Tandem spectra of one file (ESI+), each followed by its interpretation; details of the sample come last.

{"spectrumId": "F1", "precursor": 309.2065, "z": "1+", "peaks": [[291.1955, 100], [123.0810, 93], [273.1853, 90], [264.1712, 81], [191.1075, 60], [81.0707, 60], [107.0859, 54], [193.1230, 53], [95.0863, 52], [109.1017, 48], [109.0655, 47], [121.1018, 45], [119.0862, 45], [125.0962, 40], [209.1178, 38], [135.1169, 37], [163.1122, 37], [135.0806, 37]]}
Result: Composition C18H29O4+; not identified further. Estimated probability 1.00. RT 14.2 min.
Peaks:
81.0707 = C6H9+
95.0863 = C7H11+
107.0859 = C8H11+
109.0655 = C7H9O+
109.1017 = C8H13+
119.0862 = C9H11+
121.1018 = C9H13+
123.0810 = C8H11O+
125.0962 = C8H13O+
135.0806 = C9H11O+
135.1169 = C10H15+
163.1122 = C11H15O+
191.1075 = C12H15O2+
193.1230 = C12H17O2+
209.1178 = C12H17O3+
273.1853 = C18H25O2+ (2 H2O lost)
291.1955 = C18H27O3+ (H2O lost)

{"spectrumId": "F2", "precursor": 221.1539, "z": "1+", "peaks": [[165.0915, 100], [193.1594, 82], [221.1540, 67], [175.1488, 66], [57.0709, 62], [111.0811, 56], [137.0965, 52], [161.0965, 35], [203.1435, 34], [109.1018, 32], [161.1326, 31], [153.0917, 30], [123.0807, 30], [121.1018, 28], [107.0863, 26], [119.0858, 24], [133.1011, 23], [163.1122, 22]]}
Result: Composition C14H21O2+; not identified further. Estimated probability 1.00. RT 14.2 min.
Peaks:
57.0709 = C4H9+
107.0863 = C8H11+
109.1018 = C8H13+
111.0811 = C7H11O+
119.0858 = C9H11+
121.1018 = C9H13+
123.0807 = C8H11O+ (C6H10O lost)
133.1011 = C10H13+ (C4H8O2 lost)
137.0965 = C9H13O+ (C5H8O lost)
153.0917 = C9H13O2+ (C5H8 lost)
161.0965 = C11H13O+ (C3H8O lost)
161.1326 = C12H17+ (C2H4O2 lost)
163.1122 = C11H15O+ (C3H6O lost)
165.0915 = C10H13O2+ (C4H8 lost)
175.1488 = C13H19+ (CH2O2 lost)
193.1594 = C13H21O+ (CO lost)
203.1435 = C14H19O+ (H2O lost)
221.1540 = precursor

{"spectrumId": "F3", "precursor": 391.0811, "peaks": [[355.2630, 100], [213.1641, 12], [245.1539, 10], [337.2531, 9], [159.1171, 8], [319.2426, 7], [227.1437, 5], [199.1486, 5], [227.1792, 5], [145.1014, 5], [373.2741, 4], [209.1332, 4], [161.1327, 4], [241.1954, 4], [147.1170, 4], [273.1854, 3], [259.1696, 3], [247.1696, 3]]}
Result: Unknown. RT 14.2 min.

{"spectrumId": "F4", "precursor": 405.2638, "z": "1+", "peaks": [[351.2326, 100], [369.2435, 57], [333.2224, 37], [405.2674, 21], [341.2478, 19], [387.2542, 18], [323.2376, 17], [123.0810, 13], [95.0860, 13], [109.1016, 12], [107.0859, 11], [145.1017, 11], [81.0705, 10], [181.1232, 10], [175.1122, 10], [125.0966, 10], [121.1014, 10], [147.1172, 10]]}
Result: Likely formula C24H36O5 ([M+H]+, ion C24H37O5+). Class: Steroids and steroid derivatives. Estimated probability 0.83. RT 14.2 min.
Structure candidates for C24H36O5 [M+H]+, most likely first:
12alpha-hydroxy-3,7-diketocholanic acid, CC(CCC(=O)O)C1CCC2C3C(=O)CC4CC(=O)CCC4(C)C3CC(O)C12C, p=0.15
3alpha,12alpha-Dihydroxy-6-oxo-5beta-chol-7-en-24-oic Acid, CC(CCC(=O)O)C1CCC2C3=CC(=O)C4CC(O)CCC4(C)C3CC(O)C21C, p=0.09
6,7-diketolithocholic acid, CC(CCC(=O)O)C1CCC2C3C(=O)C(=O)C4CC(O)CCC4(C)C3CCC12C, p=0.04
3alpha-Hydroxy-1,7-dioxo-5beta-cholan-24-oic Acid, CC(CCC(=O)O)C1CCC2C3C(=O)CC4CC(O)CC(=O)C4(C)C3CCC12C, p=0.04
2beta,3beta-Dihydroxy-6-oxo-5alpha-chol-7-en-24-oic acid, CC(CCC(=O)O)C1CCC2C3=CC(=O)C4CC(O)C(O)CC4(C)C3CCC21C, p=0.03
none of these, p=0.65
Peaks:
81.0705 = C6H9+
95.0860 = C7H11+
107.0859 = C8H11+
109.1016 = C8H13+
121.1014 = C9H13+
123.0810 = C8H11O+
125.0966 = C8H13O+
145.1017 = C11H13+
147.1172 = C11H15+
175.1122 = C12H15O+
181.1232 = C11H17O2+
323.2376 = C23H31O+ (CH6O4 lost)
333.2224 = C24H29O+ (H8O4 lost)
341.2478 = C23H33O2+ (CH2O2 + H2O lost)
351.2326 = C24H31O2+ (3 H2O lost)
369.2435 = C24H33O3+ (2 H2O lost)
387.2542 = C24H35O4+ (H2O lost)
405.2674 = precursor

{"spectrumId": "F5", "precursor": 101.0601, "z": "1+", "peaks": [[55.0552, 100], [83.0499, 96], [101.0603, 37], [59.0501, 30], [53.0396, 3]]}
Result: Composition C5H9O2+; not identified further. Class: Lactones. May be an in-source fragment. Estimated probability 1.00. RT 14.2 min.
Peaks:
55.0552 = C4H7+ (CH2O2 lost)
59.0501 = C3H7O+ (C2H2O lost)
83.0499 = C5H7O+ (H2O lost)
101.0603 = precursor

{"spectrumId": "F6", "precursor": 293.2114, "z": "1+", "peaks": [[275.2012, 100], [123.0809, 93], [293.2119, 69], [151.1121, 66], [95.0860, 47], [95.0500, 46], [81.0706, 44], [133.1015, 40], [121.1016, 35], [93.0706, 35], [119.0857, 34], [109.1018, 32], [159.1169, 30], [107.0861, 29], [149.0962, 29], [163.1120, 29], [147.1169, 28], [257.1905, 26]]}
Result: Composition C18H29O3+; not identified further. Estimated probability 1.00. RT 14.1 min.
Peaks:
81.0706 = C6H9+
93.0706 = C7H9+
95.0500 = C6H7O+
95.0860 = C7H11+
107.0861 = C8H11+
109.1018 = C8H13+
119.0857 = C9H11+
121.1016 = C9H13+
123.0809 = C8H11O+
133.1015 = C10H13+
147.1169 = C11H15+
149.0962 = C10H13O+
151.1121 = C10H15O+
159.1169 = C12H15+
163.1120 = C11H15O+
257.1905 = C18H25O+ (2 H2O lost)
275.2012 = C18H27O2+ (H2O lost)
293.2119 = precursor

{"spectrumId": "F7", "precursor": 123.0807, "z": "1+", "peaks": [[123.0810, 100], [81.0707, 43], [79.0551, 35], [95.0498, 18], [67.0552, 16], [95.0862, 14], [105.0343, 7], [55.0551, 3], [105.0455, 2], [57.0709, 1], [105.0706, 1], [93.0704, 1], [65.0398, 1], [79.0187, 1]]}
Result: Composition C8H11O+; not identified further. Estimated probability 1.00. RT 14.2 min.
Peaks:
55.0551 = C4H7+ (C4H4O lost)
67.0552 = C5H7+ (C3H4O lost)
79.0551 = C6H7+ (C2H4O lost)
81.0707 = C6H9+ (C2H2O lost)
95.0498 = C6H7O+ (C2H4 lost)
95.0862 = C7H11+ (CO lost)
123.0810 = precursor

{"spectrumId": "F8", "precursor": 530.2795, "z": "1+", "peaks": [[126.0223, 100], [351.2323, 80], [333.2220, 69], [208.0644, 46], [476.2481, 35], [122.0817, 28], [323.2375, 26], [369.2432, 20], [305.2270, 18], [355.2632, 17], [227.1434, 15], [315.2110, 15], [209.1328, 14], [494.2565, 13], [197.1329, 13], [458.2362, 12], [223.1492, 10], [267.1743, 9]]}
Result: Likely formula C26H43NO8S ([M+H]+, ion C26H44NO8S+). Estimated probability 0.96. RT 14.2 min.
Structure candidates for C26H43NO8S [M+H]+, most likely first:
CC(C=CC(=O)NCCS(=O)(=O)O)C1CCC2C3C(O)C(O)C4CC(O)CCC4(C)C3CC(O)C12C, p=0.27
CC(C=CC(=O)NCCS(=O)(=O)O)C1CCC2C3C(O)C(O)C4CC(O)C(O)CC4(C)C3CCC12C (in silico), p=0.03
none of these, p=0.70
Peaks:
122.0817 = C4H12NO3+
126.0223 = C2H8NO3S+
197.1329 = C15H17+
208.0644 = C7H14NO4S+
209.1328 = C16H17+
223.1492 = C17H19+
227.1434 = C16H19O+
267.1743 = C19H23O+
305.2270 = C23H29+
315.2110 = C24H27+
323.2375 = C23H31O+
333.2220 = C24H29O+
351.2323 = C24H31O2+
355.2632 = C24H35O2+
369.2432 = C24H33O3+
458.2362 = C26H36NO4S+ (H8O4 lost)
476.2481 = C26H38NO5S+ (3 H2O lost)

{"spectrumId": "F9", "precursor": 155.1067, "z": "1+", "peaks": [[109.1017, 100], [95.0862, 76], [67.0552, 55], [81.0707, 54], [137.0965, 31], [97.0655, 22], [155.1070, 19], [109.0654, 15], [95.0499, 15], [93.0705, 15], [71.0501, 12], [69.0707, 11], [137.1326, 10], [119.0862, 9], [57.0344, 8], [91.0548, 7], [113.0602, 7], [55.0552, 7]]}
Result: Likely formula C9H14O2 ([M+H]+, ion C9H15O2+). Estimated probability 0.82. RT 14.2 min.
Structure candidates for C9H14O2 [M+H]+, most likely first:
5-pent-1-enyloxolan-2-one, CCCC=CC1CCC(=O)O1, p=0.21
none of these, p=0.79
Peaks:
55.0552 = C4H7+
57.0344 = C3H5O+ (C6H10O lost)
67.0552 = C5H7+ (C4H8O2 lost)
69.0707 = C5H9+ (C4H6O2 lost)
71.0501 = C4H7O+ (C5H8O lost)
81.0707 = C6H9+ (C3H6O2 lost)
91.0548 = C7H7+ (C2H8O2 lost)
93.0705 = C7H9+ (C2H6O2 lost)
95.0499 = C6H7O+ (C3H8O lost)
95.0862 = C7H11+ (C2H4O2 lost)
97.0655 = C6H9O+ (C3H6O lost)
109.0654 = C7H9O+ (C2H6O lost)
109.1017 = C8H13+ (CH2O2 lost)
113.0602 = C6H9O2+ (C3H6 lost)
119.0862 = C9H11+ (2 H2O lost)
137.0965 = C9H13O+ (H2O lost)
155.1070 = precursor

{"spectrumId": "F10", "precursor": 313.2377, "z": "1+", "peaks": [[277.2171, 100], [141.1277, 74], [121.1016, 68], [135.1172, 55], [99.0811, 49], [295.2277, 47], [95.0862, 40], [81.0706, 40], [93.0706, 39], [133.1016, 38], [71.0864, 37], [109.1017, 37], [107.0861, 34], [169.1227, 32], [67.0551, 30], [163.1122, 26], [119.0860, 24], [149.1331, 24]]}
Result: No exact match. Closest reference: FA 18:2;O3 ([M+H-H2O]+ 311.2217), shifted by +2.0157 (+H2). That gives C18H33O4+. Probably two more hydrogens (a reduced form); the site is not known. The formula is firmer than the structure. RT 14.3 min.
Peaks:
67.0551 = C5H7+
71.0864 = C5H11+
81.0706 = C6H9+
93.0706 = C7H9+
95.0862 = C7H11+
99.0811 = C6H11O+
107.0861 = C8H11+
109.1017 = C8H13+
119.0860 = C9H11+
121.1016 = C9H13+
133.1016 = C10H13+
135.1172 = C10H15+
149.1331 = C11H17+
163.1122 = C11H15O+
277.2171 = C18H29O2+ (2 H2O lost)
295.2277 = C18H31O3+ (H2O lost)

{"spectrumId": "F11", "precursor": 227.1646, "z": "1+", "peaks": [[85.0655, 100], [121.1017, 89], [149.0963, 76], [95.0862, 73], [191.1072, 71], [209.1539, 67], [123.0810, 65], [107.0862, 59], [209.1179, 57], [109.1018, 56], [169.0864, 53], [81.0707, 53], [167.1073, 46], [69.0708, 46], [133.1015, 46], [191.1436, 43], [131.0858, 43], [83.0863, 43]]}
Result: Composition C13H23O3+; not identified further. Estimated probability 1.00. RT 14.1 min.
Peaks:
69.0708 = C5H9+
81.0707 = C6H9+
83.0863 = C6H11+
85.0655 = C5H9O+
95.0862 = C7H11+
107.0862 = C8H11+
109.1018 = C8H13+
121.1017 = C9H13+
123.0810 = C8H11O+
131.0858 = C10H11+ (C3H12O3 lost)
133.1015 = C10H13+ (C3H10O3 lost)
149.0963 = C10H13O+ (C3H10O2 lost)
167.1073 = C10H15O2+ (C3H8O lost)
169.0864 = C9H13O3+ (C4H10 lost)
191.1436 = C13H19O+ (2 H2O lost)
209.1539 = C13H21O2+ (H2O lost)

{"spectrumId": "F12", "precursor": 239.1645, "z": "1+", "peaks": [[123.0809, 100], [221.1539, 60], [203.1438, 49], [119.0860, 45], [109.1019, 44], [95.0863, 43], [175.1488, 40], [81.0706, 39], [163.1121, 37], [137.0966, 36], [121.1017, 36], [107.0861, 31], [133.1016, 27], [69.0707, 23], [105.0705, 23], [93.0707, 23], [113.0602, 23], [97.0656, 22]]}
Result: Composition C14H23O3+; not identified further. Estimated probability 1.00. RT 14.2 min.
Peaks:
69.0707 = C5H9+
81.0706 = C6H9+
93.0707 = C7H9+
95.0863 = C7H11+
97.0656 = C6H9O+
105.0705 = C8H9+
107.0861 = C8H11+
109.1019 = C8H13+
113.0602 = C6H9O2+
119.0860 = C9H11+
121.1017 = C9H13+
123.0809 = C8H11O+
133.1016 = C10H13+
137.0966 = C9H13O+
163.1121 = C11H15O+ (C3H8O2 lost)
175.1488 = C13H19+ (CH2O2 + H2O lost)
203.1438 = C14H19O+ (2 H2O lost)
221.1539 = C14H21O2+ (H2O lost)

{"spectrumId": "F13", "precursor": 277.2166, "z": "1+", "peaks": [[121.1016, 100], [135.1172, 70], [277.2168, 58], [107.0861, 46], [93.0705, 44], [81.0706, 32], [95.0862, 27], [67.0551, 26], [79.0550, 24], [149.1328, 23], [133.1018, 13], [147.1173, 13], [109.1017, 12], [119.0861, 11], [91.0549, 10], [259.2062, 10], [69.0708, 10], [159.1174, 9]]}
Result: Composition C18H29O2+; not identified further. Estimated probability 1.00. RT 14.3 min.
Peaks:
67.0551 = C5H7+
69.0708 = C5H9+
79.0550 = C6H7+
81.0706 = C6H9+
91.0549 = C7H7+
93.0705 = C7H9+
95.0862 = C7H11+
107.0861 = C8H11+
109.1017 = C8H13+
119.0861 = C9H11+
121.1016 = C9H13+
133.1018 = C10H13+
135.1172 = C10H15+
147.1173 = C11H15+
149.1328 = C11H17+
159.1174 = C12H15+
259.2062 = C18H27O+ (H2O lost)
277.2168 = precursor

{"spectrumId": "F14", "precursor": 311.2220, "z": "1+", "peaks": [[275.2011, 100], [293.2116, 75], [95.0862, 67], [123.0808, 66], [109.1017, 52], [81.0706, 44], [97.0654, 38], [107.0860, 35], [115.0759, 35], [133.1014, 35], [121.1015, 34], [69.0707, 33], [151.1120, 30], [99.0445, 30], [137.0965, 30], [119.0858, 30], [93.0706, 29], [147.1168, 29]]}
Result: Composition C18H31O4+; not identified further. Estimated probability 1.00. RT 14.3 min.
Peaks:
69.0707 = C5H9+
81.0706 = C6H9+
93.0706 = C7H9+
95.0862 = C7H11+
97.0654 = C6H9O+
99.0445 = C5H7O2+
107.0860 = C8H11+
109.1017 = C8H13+
115.0759 = C6H11O2+
119.0858 = C9H11+
121.1015 = C9H13+
123.0808 = C8H11O+
133.1014 = C10H13+
137.0965 = C9H13O+
147.1168 = C11H15+
151.1120 = C10H15O+
275.2011 = C18H27O2+ (2 H2O lost)
293.2116 = C18H29O3+ (H2O lost)

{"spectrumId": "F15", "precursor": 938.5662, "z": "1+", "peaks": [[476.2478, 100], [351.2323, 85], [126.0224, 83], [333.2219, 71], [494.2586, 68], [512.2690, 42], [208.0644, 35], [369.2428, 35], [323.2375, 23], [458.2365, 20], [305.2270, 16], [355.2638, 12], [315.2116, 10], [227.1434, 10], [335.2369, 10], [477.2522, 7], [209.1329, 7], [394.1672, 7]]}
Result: No confident match or formula. RT 14.3 min.

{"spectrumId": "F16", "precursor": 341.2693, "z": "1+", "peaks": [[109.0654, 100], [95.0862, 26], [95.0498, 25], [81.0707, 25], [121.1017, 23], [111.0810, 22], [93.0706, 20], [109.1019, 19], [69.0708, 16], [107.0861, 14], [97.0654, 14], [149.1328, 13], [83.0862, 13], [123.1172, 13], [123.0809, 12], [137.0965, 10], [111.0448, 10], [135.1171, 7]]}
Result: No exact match. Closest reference: methyl (2E,4E,8E)-7,13-dihydroxy-4,8,12-trimethyltetradeca-2,4,8-trienoate, COC(=O)C=CC(C)=CCC(O)C(C)=CCCC(C)C(C)O ([M+H]+ 311.2217), shifted by +30.0470 (+C2H6). Formula C20H36O4, [M+H]+. Treat the relationship as a lead only. RT 14.3 min.
Peaks:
69.0708 = C5H9+
81.0707 = C6H9+
83.0862 = C6H11+
93.0706 = C7H9+
95.0498 = C6H7O+
95.0862 = C7H11+
97.0654 = C6H9O+
107.0861 = C8H11+
109.0654 = C7H9O+
109.1019 = C8H13+
111.0810 = C7H11O+
121.1017 = C9H13+
123.0809 = C8H11O+
123.1172 = C9H15+
135.1171 = C10H15+
149.1328 = C11H17+

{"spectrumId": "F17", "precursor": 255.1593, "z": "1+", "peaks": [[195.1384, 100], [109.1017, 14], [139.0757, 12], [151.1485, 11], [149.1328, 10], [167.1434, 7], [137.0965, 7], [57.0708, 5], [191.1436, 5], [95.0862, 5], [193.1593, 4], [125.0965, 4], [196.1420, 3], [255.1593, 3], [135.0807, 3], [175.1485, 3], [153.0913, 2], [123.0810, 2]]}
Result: Composition C14H23O4+; not identified further. Estimated probability 0.99. RT 14.3 min.
Peaks:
57.0708 = C4H9+
95.0862 = C7H11+
109.1017 = C8H13+
137.0965 = C9H13O+
139.0757 = C8H11O2+
149.1328 = C11H17+
151.1485 = C11H19+
167.1434 = C11H19O+ (C3H4O3 lost)
191.1436 = C13H19O+ (CH2O2 + H2O lost)
193.1593 = C13H21O+ (CH2O3 lost)
195.1384 = C12H19O2+ (C2H4O2 lost)
255.1593 = precursor

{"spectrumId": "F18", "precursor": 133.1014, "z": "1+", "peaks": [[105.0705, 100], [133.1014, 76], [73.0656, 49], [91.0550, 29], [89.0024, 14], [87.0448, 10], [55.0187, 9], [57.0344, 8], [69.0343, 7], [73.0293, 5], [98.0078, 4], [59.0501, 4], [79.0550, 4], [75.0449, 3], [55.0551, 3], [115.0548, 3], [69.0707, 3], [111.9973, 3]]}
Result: Composition C10H13+; not identified further. Estimated probability 1.00. RT 14.1 min.
Peaks:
91.0550 = C7H7+ (C3H6 lost)
105.0705 = C8H9+ (C2H4 lost)
133.1014 = precursor

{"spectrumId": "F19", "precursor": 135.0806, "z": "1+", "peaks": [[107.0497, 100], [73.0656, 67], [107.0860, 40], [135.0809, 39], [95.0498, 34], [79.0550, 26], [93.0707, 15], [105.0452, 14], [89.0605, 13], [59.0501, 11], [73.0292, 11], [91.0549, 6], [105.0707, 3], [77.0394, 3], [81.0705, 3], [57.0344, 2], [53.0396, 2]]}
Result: Composition C9H11O+; not identified further. Estimated probability 1.00. RT 14.2 min.
Peaks:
59.0501 = C3H7O+ (C6H4 lost)
79.0550 = C6H7+ (C3H4O lost)
91.0549 = C7H7+ (C2H4O lost)
93.0707 = C7H9+ (C2H2O lost)
95.0498 = C6H7O+ (C3H4 lost)
107.0497 = C7H7O+ (C2H4 lost)
107.0860 = C8H11+ (CO lost)
135.0809 = precursor

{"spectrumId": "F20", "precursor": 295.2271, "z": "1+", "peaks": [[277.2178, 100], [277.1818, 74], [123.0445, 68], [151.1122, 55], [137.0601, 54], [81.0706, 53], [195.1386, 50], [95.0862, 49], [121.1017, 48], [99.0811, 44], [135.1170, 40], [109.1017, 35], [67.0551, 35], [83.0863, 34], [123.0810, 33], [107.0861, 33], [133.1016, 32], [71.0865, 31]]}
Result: Composition C18H31O3+; not identified further. Estimated probability 0.99. RT 14.4 min.
Peaks:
67.0551 = C5H7+
71.0865 = C5H11+
81.0706 = C6H9+
83.0863 = C6H11+
95.0862 = C7H11+
99.0811 = C6H11O+
107.0861 = C8H11+
109.1017 = C8H13+
121.1017 = C9H13+
123.0445 = C7H7O2+
123.0810 = C8H11O+
133.1016 = C10H13+
135.1170 = C10H15+
137.0601 = C8H9O2+
151.1122 = C10H15O+
195.1386 = C12H19O2+
277.2178 = C18H29O2+ (H2O lost)

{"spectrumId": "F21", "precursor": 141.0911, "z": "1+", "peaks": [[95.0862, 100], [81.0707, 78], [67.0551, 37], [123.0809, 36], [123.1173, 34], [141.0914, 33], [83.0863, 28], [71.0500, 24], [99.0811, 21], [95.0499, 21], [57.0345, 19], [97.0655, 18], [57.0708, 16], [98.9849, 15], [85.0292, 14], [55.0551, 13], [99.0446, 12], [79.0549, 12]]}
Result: Composition C8H13O2+; not identified further. Estimated probability 1.00. RT 14.4 min.
Peaks:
55.0551 = C4H7+ (C4H6O2 lost)
57.0345 = C3H5O+ (C5H8O lost)
57.0708 = C4H9+ (C4H4O2 lost)
67.0551 = C5H7+ (C3H6O2 lost)
71.0500 = C4H7O+ (C4H6O lost)
79.0549 = C6H7+ (C2H6O2 lost)
81.0707 = C6H9+ (C2H4O2 lost)
83.0863 = C6H11+ (C2H2O2 lost)
85.0292 = C4H5O2+ (C4H8 lost)
95.0499 = C6H7O+ (C2H6O lost)
95.0862 = C7H11+ (CH2O2 lost)
97.0655 = C6H9O+ (C2H4O lost)
99.0446 = C5H7O2+ (C3H6 lost)
99.0811 = C6H11O+ (C2H2O lost)
123.0809 = C8H11O+ (H2O lost)
141.0914 = precursor

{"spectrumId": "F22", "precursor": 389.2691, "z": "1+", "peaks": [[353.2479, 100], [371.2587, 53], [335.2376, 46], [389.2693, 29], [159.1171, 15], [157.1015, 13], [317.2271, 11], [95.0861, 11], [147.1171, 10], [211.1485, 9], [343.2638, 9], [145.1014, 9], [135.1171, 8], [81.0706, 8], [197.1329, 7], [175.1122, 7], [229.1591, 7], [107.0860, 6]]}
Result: Composition C24H37O4+; not identified further. Estimated probability 1.00. RT 14.3 min.
Peaks:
81.0706 = C6H9+
95.0861 = C7H11+
107.0860 = C8H11+
135.1171 = C10H15+
145.1014 = C11H13+
147.1171 = C11H15+
157.1015 = C12H13+
159.1171 = C12H15+
175.1122 = C12H15O+
197.1329 = C15H17+
211.1485 = C16H19+
229.1591 = C16H21O+
317.2271 = C24H29+ (H8O4 lost)
335.2376 = C24H31O+ (3 H2O lost)
343.2638 = C23H35O2+ (CH2O2 lost)
353.2479 = C24H33O2+ (2 H2O lost)
371.2587 = C24H35O3+ (H2O lost)
389.2693 = precursor

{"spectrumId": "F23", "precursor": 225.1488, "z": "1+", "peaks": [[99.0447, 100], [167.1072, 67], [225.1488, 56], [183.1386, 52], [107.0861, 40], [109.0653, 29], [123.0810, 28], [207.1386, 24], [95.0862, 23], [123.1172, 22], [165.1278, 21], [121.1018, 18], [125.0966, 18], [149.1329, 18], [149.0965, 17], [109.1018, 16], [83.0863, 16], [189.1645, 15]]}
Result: Composition C13H21O3+; not identified further. Estimated probability 1.00. RT 14.1 min.
Peaks:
83.0863 = C6H11+
95.0862 = C7H11+
99.0447 = C5H7O2+
107.0861 = C8H11+
109.0653 = C7H9O+
109.1018 = C8H13+
121.1018 = C9H13+
123.0810 = C8H11O+
123.1172 = C9H15+
125.0966 = C8H13O+
149.0965 = C10H13O+ (C3H8O2 lost)
149.1329 = C11H17+ (C2H4O3 lost)
165.1278 = C11H17O+ (C2H4O2 lost)
167.1072 = C10H15O2+ (C3H6O lost)
183.1386 = C11H19O2+ (C2H2O lost)
207.1386 = C13H19O2+ (H2O lost)
225.1488 = precursor

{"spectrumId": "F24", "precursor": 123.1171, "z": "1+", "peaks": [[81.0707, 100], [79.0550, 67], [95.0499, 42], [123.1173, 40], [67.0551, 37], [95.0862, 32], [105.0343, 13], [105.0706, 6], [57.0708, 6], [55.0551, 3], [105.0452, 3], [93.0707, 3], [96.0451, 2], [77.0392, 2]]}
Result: Composition C9H15+; not identified further. Estimated probability 0.98. RT 14.2 min.
Peaks:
57.0708 = C4H9+ (C5H6 lost)
67.0551 = C5H7+ (C4H8 lost)
79.0550 = C6H7+ (C3H8 lost)
81.0707 = C6H9+ (C3H6 lost)
95.0862 = C7H11+ (C2H4 lost)
123.1173 = precursor

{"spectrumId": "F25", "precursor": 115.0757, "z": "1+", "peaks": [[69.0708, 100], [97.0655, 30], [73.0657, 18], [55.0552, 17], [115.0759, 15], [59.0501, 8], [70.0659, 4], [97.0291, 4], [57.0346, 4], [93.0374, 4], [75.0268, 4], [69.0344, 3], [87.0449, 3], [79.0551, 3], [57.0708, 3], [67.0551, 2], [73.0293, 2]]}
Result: Composition C6H11O2+; not identified further. Class: Lactones. Estimated probability 1.00. RT 14.3 min.
Peaks:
55.0552 = C4H7+ (C2H4O2 lost)
57.0346 = C3H5O+ (C3H6O lost)
59.0501 = C3H7O+ (C3H4O lost)
69.0708 = C5H9+ (CH2O2 lost)
73.0657 = C4H9O+ (C2H2O lost)
97.0655 = C6H9O+ (H2O lost)
115.0759 = precursor

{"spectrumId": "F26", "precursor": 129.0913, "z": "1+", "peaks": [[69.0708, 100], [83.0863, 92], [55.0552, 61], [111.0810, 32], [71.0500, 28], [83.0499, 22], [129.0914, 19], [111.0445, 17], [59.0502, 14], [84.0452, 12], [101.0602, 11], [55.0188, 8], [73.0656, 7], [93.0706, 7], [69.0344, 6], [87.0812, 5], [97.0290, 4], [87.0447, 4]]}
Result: Likely formula C7H12O2 ([M+H]+, ion C7H13O2+). Estimated probability 0.90. RT 14.2 min.
Peaks:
55.0188 = C3H3O+ (C4H10O lost)
55.0552 = C4H7+ (C3H6O2 lost)
59.0502 = C3H7O+ (C4H6O lost)
69.0344 = C4H5O+ (C3H8O lost)
69.0708 = C5H9+ (C2H4O2 lost)
71.0500 = C4H7O+ (C3H6O lost)
73.0656 = C4H9O+ (C3H4O lost)
83.0499 = C5H7O+ (C2H6O lost)
83.0863 = C6H11+ (CH2O2 lost)
87.0447 = C4H7O2+ (C3H6 lost)
87.0812 = C5H11O+ (C2H2O lost)
93.0706 = C7H9+ (2 H2O lost)
101.0602 = C5H9O2+ (C2H4 lost)
111.0810 = C7H11O+ (H2O lost)
129.0914 = precursor

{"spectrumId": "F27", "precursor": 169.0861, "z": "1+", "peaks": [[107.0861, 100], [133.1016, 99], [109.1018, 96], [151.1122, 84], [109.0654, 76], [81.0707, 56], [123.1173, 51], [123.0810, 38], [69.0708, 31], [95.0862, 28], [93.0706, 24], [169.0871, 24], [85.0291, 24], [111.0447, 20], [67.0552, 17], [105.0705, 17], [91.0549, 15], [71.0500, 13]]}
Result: Likely formula C9H12O3 ([M+H]+, ion C9H13O3+). Estimated probability 0.91. RT 14.1 min.
Peaks:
67.0552 = C5H7+
69.0708 = C5H9+
71.0500 = C4H7O+ (C5H6O2 lost)
81.0707 = C6H9+ (C3H4O3 lost)
85.0291 = C4H5O2+ (C5H8O lost)
91.0549 = C7H7+ (C2H6O3 lost)
93.0706 = C7H9+ (C2H4O3 lost)
95.0862 = C7H11+ (C2H2O3 lost)
105.0705 = C8H9+ (CH2O2 + H2O lost)
107.0861 = C8H11+ (CH2O3 lost)
109.0654 = C7H9O+ (C2H4O2 lost)
111.0447 = C6H7O2+ (C3H6O lost)
123.0810 = C8H11O+ (CH2O2 lost)
169.0871 = precursor

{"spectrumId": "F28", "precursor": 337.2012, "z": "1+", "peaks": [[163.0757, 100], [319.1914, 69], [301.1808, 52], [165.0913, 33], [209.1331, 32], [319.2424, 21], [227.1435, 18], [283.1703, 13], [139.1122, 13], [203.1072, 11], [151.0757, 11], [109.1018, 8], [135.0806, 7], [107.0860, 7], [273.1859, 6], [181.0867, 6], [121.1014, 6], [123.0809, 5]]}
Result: Composition C19H29O5+; not identified further. Estimated probability 1.00. RT 14.2 min.
Peaks:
107.0860 = C8H11+
109.1018 = C8H13+
121.1014 = C9H13+
123.0809 = C8H11O+
135.0806 = C9H11O+
139.1122 = C9H15O+
151.0757 = C9H11O2+
163.0757 = C10H11O2+
165.0913 = C10H13O2+
181.0867 = C10H13O3+
203.1072 = C13H15O2+
209.1331 = C16H17+
227.1435 = C16H19O+
273.1859 = C18H25O2+ (CH2O2 + H2O lost)
283.1703 = C19H23O2+ (3 H2O lost)
301.1808 = C19H25O3+ (2 H2O lost)
319.1914 = C19H27O4+ (H2O lost)

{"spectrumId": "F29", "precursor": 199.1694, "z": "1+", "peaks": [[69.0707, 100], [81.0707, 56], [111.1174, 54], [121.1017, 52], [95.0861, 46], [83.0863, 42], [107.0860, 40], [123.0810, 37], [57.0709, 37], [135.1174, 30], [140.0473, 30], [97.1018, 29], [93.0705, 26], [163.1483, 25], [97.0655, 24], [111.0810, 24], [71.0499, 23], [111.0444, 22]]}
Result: Likely formula C12H22O2 ([M+H]+, ion C12H23O2+). Estimated probability 0.99. RT 14.3 min.
Peaks:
57.0709 = C4H9+
69.0707 = C5H9+
71.0499 = C4H7O+
81.0707 = C6H9+
83.0863 = C6H11+
93.0705 = C7H9+
95.0861 = C7H11+
97.0655 = C6H9O+
97.1018 = C7H13+
107.0860 = C8H11+ (C4H12O2 lost)
111.0810 = C7H11O+ (C5H12O lost)
111.1174 = C8H15+ (C4H8O2 lost)
121.1017 = C9H13+ (C3H10O2 lost)
135.1174 = C10H15+ (C2H8O2 lost)
163.1483 = C12H19+ (2 H2O lost)

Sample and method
Organism or sample type: Mus musculus
Mass spectrometer: Q-Exactive
Study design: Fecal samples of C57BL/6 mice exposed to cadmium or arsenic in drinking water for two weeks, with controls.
Time: 2 weeks exposure
Material: feces
Strain: C57BL/6
Medium: drinking water
Method: nanoLC Q-Exactive positive DDA
Study: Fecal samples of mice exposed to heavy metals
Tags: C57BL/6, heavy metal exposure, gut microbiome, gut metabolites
